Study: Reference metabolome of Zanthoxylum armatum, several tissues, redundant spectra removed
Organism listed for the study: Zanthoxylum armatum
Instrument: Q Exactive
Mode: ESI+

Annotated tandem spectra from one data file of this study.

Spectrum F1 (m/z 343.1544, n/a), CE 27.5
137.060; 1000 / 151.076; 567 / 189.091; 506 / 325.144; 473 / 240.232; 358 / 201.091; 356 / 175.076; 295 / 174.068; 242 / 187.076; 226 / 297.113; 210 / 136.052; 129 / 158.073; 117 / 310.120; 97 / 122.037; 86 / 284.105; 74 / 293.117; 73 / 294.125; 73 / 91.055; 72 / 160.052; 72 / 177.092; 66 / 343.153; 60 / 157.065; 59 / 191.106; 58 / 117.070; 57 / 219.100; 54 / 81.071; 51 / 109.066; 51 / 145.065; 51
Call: Composition C20H23O5+; not identified further. Confidence 1.00.
Peak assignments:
m/z 343.153 C20H23O5+ precursor
m/z 325.144 C20H21O4+ (loss of H2O)
m/z 297.113 C18H17O4+ (loss of C2H6O)
m/z 293.117 C19H17O3+ (loss of CH6O2)
m/z 201.091 C13H13O2+
m/z 191.106 C12H15O2+
m/z 189.091 C12H13O2+
m/z 187.076 C12H11O2+
m/z 177.092 C11H13O2+
m/z 175.076 C11H11O2+
m/z 174.068 C11H10O2+•
m/z 158.073 C11H10O+•
m/z 157.065 C11H9O+
m/z 151.076 C9H11O2+
m/z 145.065 C10H9O+
m/z 137.060 C8H9O2+
m/z 136.052 C8H8O2+•
m/z 117.070 C9H9+
m/z 109.066 C7H9O+
m/z 91.055 C7H7+
m/z 81.071 C6H9+

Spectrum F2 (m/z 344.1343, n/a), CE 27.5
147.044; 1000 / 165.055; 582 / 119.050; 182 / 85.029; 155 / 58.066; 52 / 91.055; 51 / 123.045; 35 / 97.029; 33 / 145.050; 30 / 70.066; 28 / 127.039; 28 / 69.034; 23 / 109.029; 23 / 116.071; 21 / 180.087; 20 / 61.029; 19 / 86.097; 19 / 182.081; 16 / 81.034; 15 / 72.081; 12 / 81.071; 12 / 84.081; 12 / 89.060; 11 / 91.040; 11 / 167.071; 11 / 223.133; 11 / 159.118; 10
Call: Composition C15H22NO8+; not identified further. Class: Organooxygen compounds. Confidence 1.00.
Peak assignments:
m/z 165.055 C9H9O3+
m/z 147.044 C9H7O2+
m/z 119.050 C8H7O+
m/z 91.055 C7H7+
m/z 85.029 C4H5O2+

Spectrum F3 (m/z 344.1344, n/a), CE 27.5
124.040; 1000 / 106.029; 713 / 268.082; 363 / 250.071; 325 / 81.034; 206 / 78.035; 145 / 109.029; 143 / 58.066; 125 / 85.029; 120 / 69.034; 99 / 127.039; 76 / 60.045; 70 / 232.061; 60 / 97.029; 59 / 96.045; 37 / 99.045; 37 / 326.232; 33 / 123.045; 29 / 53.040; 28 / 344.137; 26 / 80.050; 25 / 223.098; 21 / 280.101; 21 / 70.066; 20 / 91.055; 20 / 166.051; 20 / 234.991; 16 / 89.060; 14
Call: C15H22NO8+; most likely C15H21NO8 as [M+H]+. No structure assigned. Class: Pyridines and derivatives. Confidence 0.97.
Peak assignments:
m/z 344.137 C15H22NO8+ precursor
m/z 268.082 C12H14NO6+ (loss of C3H8O2)
m/z 250.071 C12H12NO5+ (loss of C3H10O3)
m/z 232.061 C12H10NO4+
m/z 127.039 C6H7O3+
m/z 124.040 C6H6NO2+
m/z 109.029 C6H5O2+
m/z 106.029 C6H4NO+
m/z 97.029 C5H5O2+
m/z 85.029 C4H5O2+
m/z 81.034 C5H5O+
m/z 78.035 C5H4N+
m/z 69.034 C4H5O+
m/z 60.045 C2H6NO+
m/z 58.066 C3H8N+

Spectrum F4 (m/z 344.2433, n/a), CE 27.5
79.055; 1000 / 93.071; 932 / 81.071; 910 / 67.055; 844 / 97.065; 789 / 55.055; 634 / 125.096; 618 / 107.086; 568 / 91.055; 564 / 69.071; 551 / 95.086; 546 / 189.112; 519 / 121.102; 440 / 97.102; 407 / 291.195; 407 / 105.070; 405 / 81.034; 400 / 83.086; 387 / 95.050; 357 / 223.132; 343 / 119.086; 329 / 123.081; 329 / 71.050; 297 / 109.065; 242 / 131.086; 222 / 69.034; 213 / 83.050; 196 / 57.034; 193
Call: C18H34NO5+; most likely C18H30O5 as [M+NH4]+. No structure assigned. Confidence 0.94.
Peak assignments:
m/z 189.112 C9H17O4+
m/z 131.086 C10H11+
m/z 125.096 C8H13O+
m/z 123.081 C8H11O+
m/z 121.102 C9H13+
m/z 119.086 C9H11+
m/z 109.065 C7H9O+
m/z 107.086 C8H11+
m/z 105.070 C8H9+
m/z 97.102 C7H13+
m/z 97.065 C6H9O+
m/z 95.086 C7H11+
m/z 95.050 C6H7O+
m/z 93.071 C7H9+
m/z 91.055 C7H7+
m/z 83.086 C6H11+
m/z 83.050 C5H7O+
m/z 81.071 C6H9+
m/z 81.034 C5H5O+
m/z 79.055 C6H7+
m/z 71.050 C4H7O+
m/z 69.071 C5H9+
m/z 69.034 C4H5O+
m/z 67.055 C5H7+
m/z 57.034 C3H5O+
m/z 55.055 C4H7+

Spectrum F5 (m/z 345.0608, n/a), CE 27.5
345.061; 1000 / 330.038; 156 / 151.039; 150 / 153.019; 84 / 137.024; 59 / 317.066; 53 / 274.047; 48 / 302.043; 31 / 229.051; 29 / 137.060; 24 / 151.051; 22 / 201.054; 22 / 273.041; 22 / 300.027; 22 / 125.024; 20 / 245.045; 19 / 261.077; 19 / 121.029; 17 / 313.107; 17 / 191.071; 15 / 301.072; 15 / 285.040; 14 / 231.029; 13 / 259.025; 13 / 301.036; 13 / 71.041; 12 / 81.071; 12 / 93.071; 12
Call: Composition C17H13O8+; not identified further. Confidence 0.91.
Peak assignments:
m/z 345.061 C17H13O8+ precursor
m/z 330.038 C16H10O8+•
m/z 317.066 C16H13O7+ (loss of CO)
m/z 302.043 C15H10O7+•
m/z 301.072 C16H13O6+ (loss of CO2)
m/z 301.036 C15H9O7+ (loss of C2H4O)
m/z 300.027 C15H8O7+•
m/z 285.040 C15H9O6+ (loss of C2H4O2)
m/z 274.047 C14H10O6+•
m/z 273.041 C14H9O6+ (loss of C3H4O2)
m/z 261.077 C14H13O5+ (loss of C3O3)
m/z 259.025 C13H7O6+ (loss of C4H6O2)
m/z 245.045 C13H9O5+
m/z 231.029 C12H7O5+
m/z 229.051 C13H9O4+
m/z 201.054 C12H9O3+
m/z 153.019 C7H5O4+
m/z 151.039 C8H7O3+
m/z 137.024 C7H5O3+
m/z 125.024 C6H5O3+
m/z 121.029 C7H5O2+

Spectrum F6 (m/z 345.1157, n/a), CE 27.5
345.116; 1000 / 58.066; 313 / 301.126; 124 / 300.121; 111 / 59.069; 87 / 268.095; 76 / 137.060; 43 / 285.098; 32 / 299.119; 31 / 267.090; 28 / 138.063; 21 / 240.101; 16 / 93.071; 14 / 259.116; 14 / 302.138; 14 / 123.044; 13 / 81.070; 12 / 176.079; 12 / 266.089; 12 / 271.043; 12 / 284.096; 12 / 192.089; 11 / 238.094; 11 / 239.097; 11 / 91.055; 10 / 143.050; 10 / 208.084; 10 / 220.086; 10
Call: Unassigned.

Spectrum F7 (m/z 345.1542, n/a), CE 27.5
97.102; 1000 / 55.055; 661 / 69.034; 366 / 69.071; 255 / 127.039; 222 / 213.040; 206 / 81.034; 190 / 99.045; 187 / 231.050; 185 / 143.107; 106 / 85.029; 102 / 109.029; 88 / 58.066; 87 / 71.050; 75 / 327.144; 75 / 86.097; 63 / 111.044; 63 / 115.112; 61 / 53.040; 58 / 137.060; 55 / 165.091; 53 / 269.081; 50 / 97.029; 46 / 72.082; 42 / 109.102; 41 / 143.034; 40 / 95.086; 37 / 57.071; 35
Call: Composition C16H25O8+; not identified further. Confidence 1.00.
Peak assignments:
m/z 327.144 C16H23O7+ (loss of H2O)
m/z 231.050 C9H11O7+
m/z 213.040 C9H9O6+
m/z 165.091 C10H13O2+
m/z 143.107 C8H15O2+
m/z 143.034 C6H7O4+
m/z 137.060 C8H9O2+
m/z 127.039 C6H7O3+
m/z 115.112 C7H15O+
m/z 111.044 C6H7O2+
m/z 109.102 C8H13+
m/z 109.029 C6H5O2+
m/z 99.045 C5H7O2+
m/z 97.102 C7H13+
m/z 97.029 C5H5O2+
m/z 85.029 C4H5O2+
m/z 81.034 C5H5O+
m/z 71.050 C4H7O+
m/z 69.071 C5H9+
m/z 69.034 C4H5O+
m/z 55.055 C4H7+
m/z 53.040 C4H5+

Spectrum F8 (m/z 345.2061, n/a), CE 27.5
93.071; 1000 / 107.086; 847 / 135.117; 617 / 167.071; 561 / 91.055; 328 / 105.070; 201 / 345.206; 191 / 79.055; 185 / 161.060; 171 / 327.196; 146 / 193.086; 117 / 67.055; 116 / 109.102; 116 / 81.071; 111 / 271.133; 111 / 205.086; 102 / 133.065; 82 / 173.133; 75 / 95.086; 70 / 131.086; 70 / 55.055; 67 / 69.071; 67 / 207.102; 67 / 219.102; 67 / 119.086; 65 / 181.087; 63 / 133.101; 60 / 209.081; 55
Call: Composition C21H29O4+; not identified further. Confidence 1.00.
Peak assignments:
m/z 345.206 C21H29O4+ precursor
m/z 327.196 C21H27O3+ (loss of H2O)
m/z 271.133 C17H19O3+ (loss of C4H10O)
m/z 219.102 C13H15O3+
m/z 209.081 C11H13O4+
m/z 207.102 C12H15O3+
m/z 205.086 C12H13O3+
m/z 193.086 C11H13O3+
m/z 181.087 C10H13O3+
m/z 173.133 C13H17+
m/z 167.071 C9H11O3+
m/z 161.060 C10H9O2+
m/z 135.117 C10H15+
m/z 133.101 C10H13+
m/z 133.065 C9H9O+
m/z 131.086 C10H11+
m/z 119.086 C9H11+
m/z 109.102 C8H13+
m/z 107.086 C8H11+
m/z 105.070 C8H9+
m/z 95.086 C7H11+
m/z 93.071 C7H9+
m/z 91.055 C7H7+
m/z 81.071 C6H9+
m/z 79.055 C6H7+
m/z 69.071 C5H9+
m/z 67.055 C5H7+
m/z 55.055 C4H7+

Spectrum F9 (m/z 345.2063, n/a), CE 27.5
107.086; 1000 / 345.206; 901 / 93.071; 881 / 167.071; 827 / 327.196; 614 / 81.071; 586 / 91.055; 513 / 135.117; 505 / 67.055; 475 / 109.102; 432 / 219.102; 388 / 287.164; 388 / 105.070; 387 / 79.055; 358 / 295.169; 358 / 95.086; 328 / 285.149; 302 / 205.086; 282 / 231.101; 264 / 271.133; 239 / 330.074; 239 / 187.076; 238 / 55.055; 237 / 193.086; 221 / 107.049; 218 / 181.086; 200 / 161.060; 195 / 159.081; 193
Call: Composition C21H29O4+; not identified further. Confidence 1.00.
Peak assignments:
m/z 345.206 C21H29O4+ precursor
m/z 327.196 C21H27O3+ (loss of H2O)
m/z 295.169 C20H23O2+ (loss of CH6O2)
m/z 287.164 C18H23O3+ (loss of C3H6O)
m/z 285.149 C18H21O3+ (loss of C3H8O)
m/z 271.133 C17H19O3+ (loss of C4H10O)
m/z 219.102 C13H15O3+
m/z 205.086 C12H13O3+
m/z 193.086 C11H13O3+
m/z 187.076 C12H11O2+
m/z 181.086 C10H13O3+
m/z 167.071 C9H11O3+
m/z 161.060 C10H9O2+
m/z 159.081 C11H11O+
m/z 135.117 C10H15+
m/z 109.102 C8H13+
m/z 107.086 C8H11+
m/z 107.049 C7H7O+
m/z 105.070 C8H9+
m/z 95.086 C7H11+
m/z 93.071 C7H9+
m/z 91.055 C7H7+
m/z 81.071 C6H9+
m/z 79.055 C6H7+
m/z 67.055 C5H7+
m/z 55.055 C4H7+

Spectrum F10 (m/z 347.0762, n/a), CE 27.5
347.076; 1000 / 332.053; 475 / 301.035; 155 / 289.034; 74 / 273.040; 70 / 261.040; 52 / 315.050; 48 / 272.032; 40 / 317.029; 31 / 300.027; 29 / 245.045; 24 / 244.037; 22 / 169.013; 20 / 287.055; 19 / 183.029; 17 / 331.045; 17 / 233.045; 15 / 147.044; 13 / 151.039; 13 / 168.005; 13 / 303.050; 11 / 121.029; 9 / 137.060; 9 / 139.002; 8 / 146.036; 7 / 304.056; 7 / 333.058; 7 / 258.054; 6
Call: [M+H]+, C17H14O8, COc1cc(-c2oc3c(OC)c(O)cc(O)c3c(=O)c2O)ccc1O, Limocitrin [level 2]. Belongs to Phenylpropanoids and polyketides / Flavonoids.
Peak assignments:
m/z 347.076 C17H15O8+ precursor
m/z 332.053 C16H12O8+•
m/z 331.045 C16H11O8+ (loss of CH4)
m/z 317.029 C15H9O8+ (loss of C2H6)
m/z 315.050 C16H11O7+ (loss of CH4O)
m/z 303.050 C15H11O7+ (loss of C2H4O)
m/z 301.035 C15H9O7+ (loss of C2H6O)
m/z 289.034 C14H9O7+ (loss of C3H6O)
m/z 287.055 C15H11O6+ (loss of C2H4O2)
m/z 273.040 C14H9O6+ (loss of C3H6O2)
m/z 261.040 C13H9O6+ (loss of C4H6O2)
m/z 245.045 C13H9O5+
m/z 233.045 C12H9O5+
m/z 183.029 C8H7O5+
m/z 169.013 C7H5O5+
m/z 151.039 C8H7O3+
m/z 147.044 C9H7O2+
m/z 137.060 C8H9O2+
m/z 121.029 C7H5O2+

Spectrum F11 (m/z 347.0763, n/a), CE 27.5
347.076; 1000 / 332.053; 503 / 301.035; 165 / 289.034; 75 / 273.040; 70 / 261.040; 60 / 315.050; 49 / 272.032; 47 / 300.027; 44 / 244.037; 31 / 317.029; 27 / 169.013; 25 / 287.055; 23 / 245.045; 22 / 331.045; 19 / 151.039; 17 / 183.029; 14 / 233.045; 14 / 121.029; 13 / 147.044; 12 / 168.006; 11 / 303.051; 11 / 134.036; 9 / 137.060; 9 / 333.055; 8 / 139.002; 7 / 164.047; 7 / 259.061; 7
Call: [M+H]+, C17H14O8, COc1cc(-c2oc3c(OC)c(O)cc(O)c3c(=O)c2O)ccc1O, Limocitrin [level 2]. Belongs to Phenylpropanoids and polyketides / Flavonoids.
Peak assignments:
m/z 347.076 C17H15O8+ precursor
m/z 332.053 C16H12O8+•
m/z 331.045 C16H11O8+ (loss of CH4)
m/z 317.029 C15H9O8+ (loss of C2H6)
m/z 315.050 C16H11O7+ (loss of CH4O)
m/z 303.051 C15H11O7+ (loss of C2H4O)
m/z 301.035 C15H9O7+ (loss of C2H6O)
m/z 289.034 C14H9O7+ (loss of C3H6O)
m/z 287.055 C15H11O6+ (loss of C2H4O2)
m/z 273.040 C14H9O6+ (loss of C3H6O2)
m/z 261.040 C13H9O6+ (loss of C4H6O2)
m/z 245.045 C13H9O5+
m/z 233.045 C12H9O5+
m/z 183.029 C8H7O5+
m/z 169.013 C7H5O5+
m/z 151.039 C8H7O3+
m/z 147.044 C9H7O2+
m/z 137.060 C8H9O2+
m/z 121.029 C7H5O2+

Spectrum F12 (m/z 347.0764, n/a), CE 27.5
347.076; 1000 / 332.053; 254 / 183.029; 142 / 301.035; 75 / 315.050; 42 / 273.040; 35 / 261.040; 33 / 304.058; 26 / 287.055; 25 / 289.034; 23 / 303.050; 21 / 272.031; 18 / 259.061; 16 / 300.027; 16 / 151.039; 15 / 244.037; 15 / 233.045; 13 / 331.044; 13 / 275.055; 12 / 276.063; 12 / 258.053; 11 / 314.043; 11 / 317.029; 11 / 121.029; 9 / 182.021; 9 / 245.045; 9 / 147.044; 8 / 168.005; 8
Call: [M+H]+ of C17H14O8. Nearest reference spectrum Limocitrin, COc1cc(-c2oc3c(OC)c(O)cc(O)c3c(=O)c2O)ccc1O; the fit is partial, so an isomer is as likely. Compound class: Phenylpropanoids and polyketides / Flavonoids.
Peak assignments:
m/z 347.076 C17H15O8+ precursor
m/z 332.053 C16H12O8+•
m/z 315.050 C16H11O7+ (loss of CH4O)
m/z 304.058 C15H12O7+•
m/z 303.050 C15H11O7+ (loss of C2H4O)
m/z 301.035 C15H9O7+ (loss of C2H6O)
m/z 289.034 C14H9O7+ (loss of C3H6O)
m/z 287.055 C15H11O6+ (loss of C2H4O2)
m/z 275.055 C14H11O6+ (loss of C3H4O2)
m/z 273.040 C14H9O6+ (loss of C3H6O2)
m/z 261.040 C13H9O6+ (loss of C4H6O2)
m/z 259.061 C14H11O5+ (loss of C3H4O3)
m/z 245.045 C13H9O5+
m/z 233.045 C12H9O5+
m/z 183.029 C8H7O5+
m/z 151.039 C8H7O3+
m/z 147.044 C9H7O2+
m/z 121.029 C7H5O2+

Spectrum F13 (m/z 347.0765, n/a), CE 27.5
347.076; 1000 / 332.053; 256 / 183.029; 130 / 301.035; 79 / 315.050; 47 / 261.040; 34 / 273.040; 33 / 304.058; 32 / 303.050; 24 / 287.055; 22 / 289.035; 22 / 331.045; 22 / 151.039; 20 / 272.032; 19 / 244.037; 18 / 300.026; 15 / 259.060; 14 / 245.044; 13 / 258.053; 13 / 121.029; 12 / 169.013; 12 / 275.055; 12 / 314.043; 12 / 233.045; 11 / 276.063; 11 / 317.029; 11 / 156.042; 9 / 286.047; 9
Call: C17H14O8, [M+H]+: Limocitrin or an isomer (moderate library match). COc1cc(-c2oc3c(OC)c(O)cc(O)c3c(=O)c2O)ccc1O. (Flavonoids).
Peak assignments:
m/z 347.076 C17H15O8+ precursor
m/z 332.053 C16H12O8+•
m/z 331.045 C16H11O8+ (loss of CH4)
m/z 317.029 C15H9O8+ (loss of C2H6)
m/z 315.050 C16H11O7+ (loss of CH4O)
m/z 304.058 C15H12O7+•
m/z 303.050 C15H11O7+ (loss of C2H4O)
m/z 301.035 C15H9O7+ (loss of C2H6O)
m/z 289.035 C14H9O7+ (loss of C3H6O)
m/z 287.055 C15H11O6+ (loss of C2H4O2)
m/z 275.055 C14H11O6+ (loss of C3H4O2)
m/z 273.040 C14H9O6+ (loss of C3H6O2)
m/z 261.040 C13H9O6+ (loss of C4H6O2)
m/z 259.060 C14H11O5+ (loss of C3H4O3)
m/z 245.044 C13H9O5+
m/z 233.045 C12H9O5+
m/z 183.029 C8H7O5+
m/z 169.013 C7H5O5+
m/z 151.039 C8H7O3+
m/z 121.029 C7H5O2+

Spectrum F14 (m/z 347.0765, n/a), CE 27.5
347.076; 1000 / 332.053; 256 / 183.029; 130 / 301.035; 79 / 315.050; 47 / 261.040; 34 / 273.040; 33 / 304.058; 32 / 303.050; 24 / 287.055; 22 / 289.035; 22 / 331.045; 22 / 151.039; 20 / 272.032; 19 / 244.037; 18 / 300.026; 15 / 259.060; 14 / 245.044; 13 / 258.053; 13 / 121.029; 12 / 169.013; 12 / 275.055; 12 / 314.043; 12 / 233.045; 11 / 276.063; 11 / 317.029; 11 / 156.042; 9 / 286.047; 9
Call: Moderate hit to Limocitrin, COc1cc(-c2oc3c(OC)c(O)cc(O)c3c(=O)c2O)ccc1O; C17H14O8 as [M+H]+. The formula is firmer than the structure. Class: Flavonoids.
Peak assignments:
m/z 347.076 C17H15O8+ precursor
m/z 332.053 C16H12O8+•
m/z 331.045 C16H11O8+ (loss of CH4)
m/z 317.029 C15H9O8+ (loss of C2H6)
m/z 315.050 C16H11O7+ (loss of CH4O)
m/z 304.058 C15H12O7+•
m/z 303.050 C15H11O7+ (loss of C2H4O)
m/z 301.035 C15H9O7+ (loss of C2H6O)
m/z 289.035 C14H9O7+ (loss of C3H6O)
m/z 287.055 C15H11O6+ (loss of C2H4O2)
m/z 275.055 C14H11O6+ (loss of C3H4O2)
m/z 273.040 C14H9O6+ (loss of C3H6O2)
m/z 261.040 C13H9O6+ (loss of C4H6O2)
m/z 259.060 C14H11O5+ (loss of C3H4O3)
m/z 245.044 C13H9O5+
m/z 233.045 C12H9O5+
m/z 183.029 C8H7O5+
m/z 169.013 C7H5O5+
m/z 151.039 C8H7O3+
m/z 121.029 C7H5O2+

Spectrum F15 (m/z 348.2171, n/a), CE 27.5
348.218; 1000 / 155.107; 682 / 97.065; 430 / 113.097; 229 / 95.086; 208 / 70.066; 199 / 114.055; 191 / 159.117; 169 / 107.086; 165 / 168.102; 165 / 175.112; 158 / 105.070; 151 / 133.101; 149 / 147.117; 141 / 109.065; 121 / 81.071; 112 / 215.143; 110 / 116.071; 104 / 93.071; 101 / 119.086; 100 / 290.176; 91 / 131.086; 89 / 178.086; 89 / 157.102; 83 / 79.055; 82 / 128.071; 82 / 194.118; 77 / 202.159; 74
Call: Composition C20H30NO4+; not identified further. Confidence 1.00.
Peak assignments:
m/z 348.218 C20H30NO4+ precursor
m/z 290.176 C17H24NO3+ (loss of C3H6O)
m/z 215.143 C15H19O+
m/z 202.159 C14H20N+
m/z 194.118 C11H16NO2+
m/z 178.086 C10H12NO2+
m/z 175.112 C12H15O+
m/z 168.102 C9H14NO2+
m/z 159.117 C12H15+
m/z 157.102 C12H13+
m/z 155.107 C9H15O2+
m/z 147.117 C11H15+
m/z 133.101 C10H13+
m/z 131.086 C10H11+
m/z 128.071 C6H10NO2+
m/z 119.086 C9H11+
m/z 116.071 C5H10NO2+
m/z 114.055 C5H8NO2+
m/z 113.097 C7H13O+
m/z 109.065 C7H9O+
m/z 107.086 C8H11+
m/z 105.070 C8H9+
m/z 97.065 C6H9O+
m/z 95.086 C7H11+
m/z 93.071 C7H9+
m/z 81.071 C6H9+
m/z 79.055 C6H7+
m/z 70.066 C4H8N+

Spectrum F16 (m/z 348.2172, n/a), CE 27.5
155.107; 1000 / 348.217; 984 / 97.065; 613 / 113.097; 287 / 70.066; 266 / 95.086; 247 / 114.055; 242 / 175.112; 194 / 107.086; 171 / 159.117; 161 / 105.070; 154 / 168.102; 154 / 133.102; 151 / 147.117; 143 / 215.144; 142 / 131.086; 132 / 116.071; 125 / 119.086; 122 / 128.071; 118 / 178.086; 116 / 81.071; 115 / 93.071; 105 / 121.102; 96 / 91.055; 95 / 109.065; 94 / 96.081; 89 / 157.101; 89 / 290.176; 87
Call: Composition C20H30NO4+; not identified further. Confidence 1.00.
Peak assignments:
m/z 348.217 C20H30NO4+ precursor
m/z 290.176 C17H24NO3+ (loss of C3H6O)
m/z 215.144 C15H19O+
m/z 178.086 C10H12NO2+
m/z 175.112 C12H15O+
m/z 168.102 C9H14NO2+
m/z 159.117 C12H15+
m/z 157.101 C12H13+
m/z 155.107 C9H15O2+
m/z 147.117 C11H15+
m/z 133.102 C10H13+
m/z 131.086 C10H11+
m/z 128.071 C6H10NO2+
m/z 121.102 C9H13+
m/z 119.086 C9H11+
m/z 116.071 C5H10NO2+
m/z 114.055 C5H8NO2+
m/z 113.097 C7H13O+
m/z 109.065 C7H9O+
m/z 107.086 C8H11+
m/z 105.070 C8H9+
m/z 97.065 C6H9O+
m/z 96.081 C6H10N+
m/z 95.086 C7H11+
m/z 93.071 C7H9+
m/z 91.055 C7H7+
m/z 81.071 C6H9+
m/z 70.066 C4H8N+

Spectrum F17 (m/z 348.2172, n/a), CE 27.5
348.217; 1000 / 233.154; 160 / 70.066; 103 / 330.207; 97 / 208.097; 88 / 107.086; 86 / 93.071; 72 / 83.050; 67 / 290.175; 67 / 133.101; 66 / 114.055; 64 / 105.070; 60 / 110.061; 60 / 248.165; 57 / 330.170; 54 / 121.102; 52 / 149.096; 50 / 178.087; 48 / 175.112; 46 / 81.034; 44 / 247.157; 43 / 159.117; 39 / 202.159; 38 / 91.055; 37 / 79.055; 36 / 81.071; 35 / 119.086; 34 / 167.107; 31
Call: Composition C20H30NO4+; not identified further. Confidence 0.99.
Peak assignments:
m/z 348.217 C20H30NO4+ precursor
m/z 330.207 C20H28NO3+ (loss of H2O)
m/z 290.175 C17H24NO3+ (loss of C3H6O)
m/z 248.165 C15H22NO2+
m/z 247.157 C15H21NO2+•
m/z 233.154 C15H21O2+
m/z 208.097 C11H14NO3+
m/z 202.159 C14H20N+
m/z 178.087 C10H12NO2+
m/z 175.112 C12H15O+
m/z 167.107 C10H15O2+
m/z 159.117 C12H15+
m/z 149.096 C10H13O+
m/z 133.101 C10H13+
m/z 121.102 C9H13+
m/z 119.086 C9H11+
m/z 114.055 C5H8NO2+
m/z 110.061 C6H8NO+
m/z 107.086 C8H11+
m/z 105.070 C8H9+
m/z 93.071 C7H9+
m/z 91.055 C7H7+
m/z 83.050 C5H7O+
m/z 81.071 C6H9+
m/z 81.034 C5H5O+
m/z 79.055 C6H7+
m/z 70.066 C4H8N+

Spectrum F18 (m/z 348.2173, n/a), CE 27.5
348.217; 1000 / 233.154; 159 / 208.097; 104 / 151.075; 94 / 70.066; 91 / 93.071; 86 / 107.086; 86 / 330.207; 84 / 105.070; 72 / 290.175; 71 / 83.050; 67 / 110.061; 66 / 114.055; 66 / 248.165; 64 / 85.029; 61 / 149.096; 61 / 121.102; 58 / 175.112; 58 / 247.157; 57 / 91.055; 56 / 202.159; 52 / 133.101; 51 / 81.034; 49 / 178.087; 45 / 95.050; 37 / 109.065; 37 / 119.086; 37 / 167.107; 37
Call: Composition C20H30NO4+; not identified further. Confidence 0.99.
Peak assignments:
m/z 348.217 C20H30NO4+ precursor
m/z 330.207 C20H28NO3+ (loss of H2O)
m/z 290.175 C17H24NO3+ (loss of C3H6O)
m/z 248.165 C15H22NO2+
m/z 247.157 C15H21NO2+•
m/z 233.154 C15H21O2+
m/z 208.097 C11H14NO3+
m/z 202.159 C14H20N+
m/z 178.087 C10H12NO2+
m/z 175.112 C12H15O+
m/z 167.107 C10H15O2+
m/z 151.075 C9H11O2+
m/z 149.096 C10H13O+
m/z 133.101 C10H13+
m/z 121.102 C9H13+
m/z 119.086 C9H11+
m/z 114.055 C5H8NO2+
m/z 110.061 C6H8NO+
m/z 109.065 C7H9O+
m/z 107.086 C8H11+
m/z 105.070 C8H9+
m/z 95.050 C6H7O+
m/z 93.071 C7H9+
m/z 91.055 C7H7+
m/z 85.029 C4H5O2+
m/z 83.050 C5H7O+
m/z 81.034 C5H5O+
m/z 70.066 C4H8N+

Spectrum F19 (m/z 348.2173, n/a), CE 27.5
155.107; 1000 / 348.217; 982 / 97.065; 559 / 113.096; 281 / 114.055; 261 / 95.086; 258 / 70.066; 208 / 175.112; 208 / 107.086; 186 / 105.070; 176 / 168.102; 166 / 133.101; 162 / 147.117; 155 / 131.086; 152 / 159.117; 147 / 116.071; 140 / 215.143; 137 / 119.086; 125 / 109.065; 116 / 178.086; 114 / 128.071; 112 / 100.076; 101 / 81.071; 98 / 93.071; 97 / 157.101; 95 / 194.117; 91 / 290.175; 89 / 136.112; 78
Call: Composition C20H30NO4+; not identified further. Confidence 1.00.
Peak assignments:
m/z 348.217 C20H30NO4+ precursor
m/z 290.175 C17H24NO3+ (loss of C3H6O)
m/z 215.143 C15H19O+
m/z 194.117 C11H16NO2+
m/z 178.086 C10H12NO2+
m/z 175.112 C12H15O+
m/z 168.102 C9H14NO2+
m/z 159.117 C12H15+
m/z 157.101 C12H13+
m/z 155.107 C9H15O2+
m/z 147.117 C11H15+
m/z 136.112 C9H14N+
m/z 133.101 C10H13+
m/z 131.086 C10H11+
m/z 128.071 C6H10NO2+
m/z 119.086 C9H11+
m/z 116.071 C5H10NO2+
m/z 114.055 C5H8NO2+
m/z 113.096 C7H13O+
m/z 109.065 C7H9O+
m/z 107.086 C8H11+
m/z 105.070 C8H9+
m/z 100.076 C5H10NO+
m/z 97.065 C6H9O+
m/z 95.086 C7H11+
m/z 93.071 C7H9+
m/z 81.071 C6H9+
m/z 70.066 C4H8N+

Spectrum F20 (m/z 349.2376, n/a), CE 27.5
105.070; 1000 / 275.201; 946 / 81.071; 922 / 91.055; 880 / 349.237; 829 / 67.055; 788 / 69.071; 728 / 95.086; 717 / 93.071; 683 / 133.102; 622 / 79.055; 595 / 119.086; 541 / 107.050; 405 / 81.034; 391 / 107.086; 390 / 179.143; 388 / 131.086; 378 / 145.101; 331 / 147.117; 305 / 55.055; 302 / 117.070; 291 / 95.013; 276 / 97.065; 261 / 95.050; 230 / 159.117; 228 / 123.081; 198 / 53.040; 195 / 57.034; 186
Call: Composition C21H33O4+; not identified further. Confidence 1.00.
Peak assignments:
m/z 349.237 C21H33O4+ precursor
m/z 275.201 C18H27O2+ (loss of C3H6O2)
m/z 179.143 C12H19O+
m/z 159.117 C12H15+
m/z 147.117 C11H15+
m/z 145.101 C11H13+
m/z 133.102 C10H13+
m/z 131.086 C10H11+
m/z 123.081 C8H11O+
m/z 119.086 C9H11+
m/z 117.070 C9H9+
m/z 107.086 C8H11+
m/z 107.050 C7H7O+
m/z 105.070 C8H9+
m/z 97.065 C6H9O+
m/z 95.086 C7H11+
m/z 95.050 C6H7O+
m/z 95.013 C5H3O2+
m/z 93.071 C7H9+
m/z 91.055 C7H7+
m/z 81.071 C6H9+
m/z 81.034 C5H5O+
m/z 79.055 C6H7+
m/z 69.071 C5H9+
m/z 67.055 C5H7+
m/z 57.034 C3H5O+
m/z 55.055 C4H7+
m/z 53.040 C4H5+
Possible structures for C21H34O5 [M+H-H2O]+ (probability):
0.38 CCC=CCC1C(=O)C=CC1CCCCCCCC(=O)OCC(O)CO
0.62 not listed

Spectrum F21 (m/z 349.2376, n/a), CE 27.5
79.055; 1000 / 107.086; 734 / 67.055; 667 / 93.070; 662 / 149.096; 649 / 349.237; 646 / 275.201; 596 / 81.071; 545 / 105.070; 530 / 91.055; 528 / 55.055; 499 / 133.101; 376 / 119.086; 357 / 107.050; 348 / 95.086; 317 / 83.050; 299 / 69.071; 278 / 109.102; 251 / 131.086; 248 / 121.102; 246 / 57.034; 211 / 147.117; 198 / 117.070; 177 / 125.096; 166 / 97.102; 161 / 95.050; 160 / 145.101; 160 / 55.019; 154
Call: Composition C21H33O4+; not identified further. Confidence 1.00.
Peak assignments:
m/z 349.237 C21H33O4+ precursor
m/z 275.201 C18H27O2+ (loss of C3H6O2)
m/z 149.096 C10H13O+
m/z 147.117 C11H15+
m/z 145.101 C11H13+
m/z 133.101 C10H13+
m/z 131.086 C10H11+
m/z 125.096 C8H13O+
m/z 121.102 C9H13+
m/z 119.086 C9H11+
m/z 117.070 C9H9+
m/z 109.102 C8H13+
m/z 107.086 C8H11+
m/z 107.050 C7H7O+
m/z 105.070 C8H9+
m/z 97.102 C7H13+
m/z 95.086 C7H11+
m/z 95.050 C6H7O+
m/z 93.070 C7H9+
m/z 91.055 C7H7+
m/z 83.050 C5H7O+
m/z 81.071 C6H9+
m/z 79.055 C6H7+
m/z 69.071 C5H9+
m/z 67.055 C5H7+
m/z 57.034 C3H5O+
m/z 55.055 C4H7+
m/z 55.019 C3H3O+
Possible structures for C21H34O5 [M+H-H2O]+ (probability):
0.38 CCC=CCC1C(=O)C=CC1CCCCCCCC(=O)OCC(O)CO
0.62 not listed

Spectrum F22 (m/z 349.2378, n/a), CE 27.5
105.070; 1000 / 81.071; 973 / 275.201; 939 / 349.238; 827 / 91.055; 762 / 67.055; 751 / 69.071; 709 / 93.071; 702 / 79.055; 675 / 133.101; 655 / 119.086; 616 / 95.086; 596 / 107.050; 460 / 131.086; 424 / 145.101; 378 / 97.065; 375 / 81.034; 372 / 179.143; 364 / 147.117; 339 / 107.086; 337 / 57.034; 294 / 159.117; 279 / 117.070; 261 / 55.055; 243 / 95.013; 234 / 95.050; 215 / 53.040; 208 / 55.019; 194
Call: Composition C21H33O4+; not identified further. Confidence 1.00.
Peak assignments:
m/z 349.238 C21H33O4+ precursor
m/z 275.201 C18H27O2+ (loss of C3H6O2)
m/z 179.143 C12H19O+
m/z 159.117 C12H15+
m/z 147.117 C11H15+
m/z 145.101 C11H13+
m/z 133.101 C10H13+
m/z 131.086 C10H11+
m/z 119.086 C9H11+
m/z 117.070 C9H9+
m/z 107.086 C8H11+
m/z 107.050 C7H7O+
m/z 105.070 C8H9+
m/z 97.065 C6H9O+
m/z 95.086 C7H11+
m/z 95.050 C6H7O+
m/z 95.013 C5H3O2+
m/z 93.071 C7H9+
m/z 91.055 C7H7+
m/z 81.071 C6H9+
m/z 81.034 C5H5O+
m/z 79.055 C6H7+
m/z 69.071 C5H9+
m/z 67.055 C5H7+
m/z 57.034 C3H5O+
m/z 55.055 C4H7+
m/z 55.019 C3H3O+
m/z 53.040 C4H5+
Possible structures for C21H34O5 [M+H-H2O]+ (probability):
0.38 CCC=CCC1C(=O)C=CC1CCCCCCCC(=O)OCC(O)CO
0.62 not listed
